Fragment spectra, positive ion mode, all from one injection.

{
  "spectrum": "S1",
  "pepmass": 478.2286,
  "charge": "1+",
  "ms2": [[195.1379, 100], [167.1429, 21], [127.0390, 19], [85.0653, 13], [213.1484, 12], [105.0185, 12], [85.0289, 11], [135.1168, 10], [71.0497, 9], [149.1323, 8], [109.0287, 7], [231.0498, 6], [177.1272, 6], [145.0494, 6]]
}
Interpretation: Ion C21H36NO11+, likely [M+NH4]+ of C21H32O11; structure open. tR 5.4 min.
Annotated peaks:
- 71.0497 C4H7O+
- 85.0289 C4H5O2+
- 85.0653 C5H9O+
- 105.0185 C3H5O4+
- 109.0287 C6H5O2+
- 127.0390 C6H7O3+
- 135.1168 C10H15+
- 145.0494 C6H9O4+
- 149.1323 C11H17+
- 167.1429 C11H19O+
- 177.1272 C12H17O+
- 195.1379 C12H19O2+
- 213.1484 C12H21O3+
- 231.0498 C9H11O7+

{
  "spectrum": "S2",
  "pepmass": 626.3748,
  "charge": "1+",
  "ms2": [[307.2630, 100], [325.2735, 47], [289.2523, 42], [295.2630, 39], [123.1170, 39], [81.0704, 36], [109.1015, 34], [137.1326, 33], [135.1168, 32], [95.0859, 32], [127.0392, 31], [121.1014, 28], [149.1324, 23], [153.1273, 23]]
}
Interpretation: Ion C29H56NO13+, likely [M+NH4]+ of C29H52O13; structure open. tR 5.4 min.
Annotated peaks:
- 81.0704 C6H9+
- 95.0859 C7H11+
- 109.1015 C8H13+
- 121.1014 C9H13+
- 123.1170 C9H15+
- 127.0392 C6H7O3+
- 135.1168 C10H15+
- 137.1326 C10H17+
- 149.1324 C11H17+
- 153.1273 C10H17O+
- 289.2523 C20H33O+
- 295.2630 C19H35O2+
- 307.2630 C20H35O2+
- 325.2735 C20H37O3+

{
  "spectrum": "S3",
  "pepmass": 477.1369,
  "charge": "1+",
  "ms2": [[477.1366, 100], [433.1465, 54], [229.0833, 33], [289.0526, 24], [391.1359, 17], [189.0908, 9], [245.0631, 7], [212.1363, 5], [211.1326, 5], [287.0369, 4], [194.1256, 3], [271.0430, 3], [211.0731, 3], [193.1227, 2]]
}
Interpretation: Ion C21H26NaO11+, likely [M+Na]+ of C21H26O11; structure open. tR 5.4 min.
Annotated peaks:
- 189.0908 C12H13O2+
- 211.0731 C12H12NaO2+
- 211.1326 C12H19O3+
- 229.0833 C12H14NaO3+
- 245.0631 C8H14NaO7+
- 271.0430 C9H12NaO8+
- 287.0369 C9H12NaO9+ (loss of C12H14O2)
- 289.0526 C9H14NaO9+ (loss of C12H12O2)
- 391.1359 C18H24NaO8+ (loss of C3H2O3)
- 433.1465 C20H26NaO9+ (loss of CO2)
- 477.1366 precursor

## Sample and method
Organism or sample type: Levisticum officinale
Acquired on: Orbitrap Fusion
Study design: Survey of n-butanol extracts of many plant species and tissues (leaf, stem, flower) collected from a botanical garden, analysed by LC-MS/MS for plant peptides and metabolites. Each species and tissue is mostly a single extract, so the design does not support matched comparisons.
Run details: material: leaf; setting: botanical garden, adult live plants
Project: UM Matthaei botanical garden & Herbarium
Keywords: Plant peptides
